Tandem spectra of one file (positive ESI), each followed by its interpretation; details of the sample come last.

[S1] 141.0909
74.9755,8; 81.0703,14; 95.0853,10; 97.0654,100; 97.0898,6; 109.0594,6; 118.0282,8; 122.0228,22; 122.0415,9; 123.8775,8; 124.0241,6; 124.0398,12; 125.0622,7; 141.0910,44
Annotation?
The ion is C8H13O2+. Retention time: 0.6 min.
Peak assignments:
  m/z 141.0910 C8H13O2+ precursor
  m/z 97.0654 C6H9O+ (loss of C2H4O)
  m/z 95.0853 C7H11+ (loss of CH2O2)
  m/z 81.0703 C6H9+ (loss of C2H4O2)

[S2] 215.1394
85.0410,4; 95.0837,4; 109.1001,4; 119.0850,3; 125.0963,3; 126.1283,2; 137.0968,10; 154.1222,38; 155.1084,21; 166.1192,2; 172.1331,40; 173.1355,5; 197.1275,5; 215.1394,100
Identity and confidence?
Likely formula C10H18N2O3 ([M+H]+, ion C10H19N2O3+). Retention time: 2.4 min.
Chance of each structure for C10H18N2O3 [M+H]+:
  37% Dethiobiotin, CC1NC(=O)NC1CCCCCC(=O)O
  16% 2-[1-[(carbamoylamino)methyl]cyclohexyl]acetic acid, NC(=O)NCC1(CC(=O)O)CCCCC1
  47% something else
Peak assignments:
  m/z 215.1394 C10H19N2O3+ precursor
  m/z 197.1275 C10H17N2O2+ (loss of H2O)
  m/z 172.1331 C9H18NO2+ (loss of HNCO)
  m/z 154.1222 C9H16NO+ (loss of CH3NO2)
  m/z 137.0968 C9H13O+ (loss of CH6N2O2)
  m/z 126.1283 C8H16N+ (loss of C2H3NO3)
  m/z 125.0963 C8H13O+ (loss of C2H6N2O2)
  m/z 119.0850 C9H11+ (loss of CH8N2O3)
  m/z 109.1001 C8H13+ (loss of C2H6N2O3)

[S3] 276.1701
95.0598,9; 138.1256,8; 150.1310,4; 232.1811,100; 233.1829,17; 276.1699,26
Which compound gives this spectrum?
The ion is C15H22N3O2+. Retention time: 3.1 min.
Chance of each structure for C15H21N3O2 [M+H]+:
  12% CCCCCc1cccn1C(Cc1cnc[nH]1)C(=O)O (in silico)
  88% something else
Peak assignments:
  m/z 276.1699 C15H22N3O2+ precursor
  m/z 232.1811 C14H22N3+ (loss of CO2)
  m/z 95.0598 C5H7N2+ (loss of C10H15NO2)

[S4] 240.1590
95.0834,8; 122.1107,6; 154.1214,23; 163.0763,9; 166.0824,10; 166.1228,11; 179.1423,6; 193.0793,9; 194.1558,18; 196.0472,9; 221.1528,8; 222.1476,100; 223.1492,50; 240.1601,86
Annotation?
The ion is C13H22NO3+. Retention time: 4.1 min.
Peak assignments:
  m/z 240.1601 C13H22NO3+ precursor
  m/z 222.1476 C13H20NO2+ (loss of H2O)
  m/z 179.1423 C12H19O+ (loss of CH3NO2)
  m/z 166.1228 C10H16NO+ (loss of C3H6O2)
  m/z 154.1214 C9H16NO+ (loss of C4H6O2)

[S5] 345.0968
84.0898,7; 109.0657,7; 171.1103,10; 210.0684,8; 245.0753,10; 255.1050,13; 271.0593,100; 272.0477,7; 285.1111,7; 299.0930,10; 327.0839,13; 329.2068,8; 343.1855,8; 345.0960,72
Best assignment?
The ion is C18H17O7+. Retention time: 4.5 min.
Peak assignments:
  m/z 345.0960 C18H17O7+ precursor
  m/z 271.0593 C15H11O5+ (loss of C3H6O2)

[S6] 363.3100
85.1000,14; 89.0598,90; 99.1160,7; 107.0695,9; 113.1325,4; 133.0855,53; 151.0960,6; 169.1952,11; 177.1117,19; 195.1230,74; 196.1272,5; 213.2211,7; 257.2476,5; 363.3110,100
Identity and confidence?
The ion is C20H43O5+. Retention time: 6.5 min.
Peak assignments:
  m/z 363.3110 C20H43O5+ precursor
  m/z 257.2476 C16H33O2+ (loss of C4H10O3)
  m/z 213.2211 C14H29O+ (loss of C6H14O4)
  m/z 195.1230 C8H19O5+ (loss of C12H24)
  m/z 169.1952 C12H25+ (loss of C8H18O5)
  m/z 151.0960 C6H15O4+
  m/z 113.1325 C8H17+
  m/z 107.0695 C4H11O3+
  m/z 99.1160 C7H15+
  m/z 85.1000 C6H13+
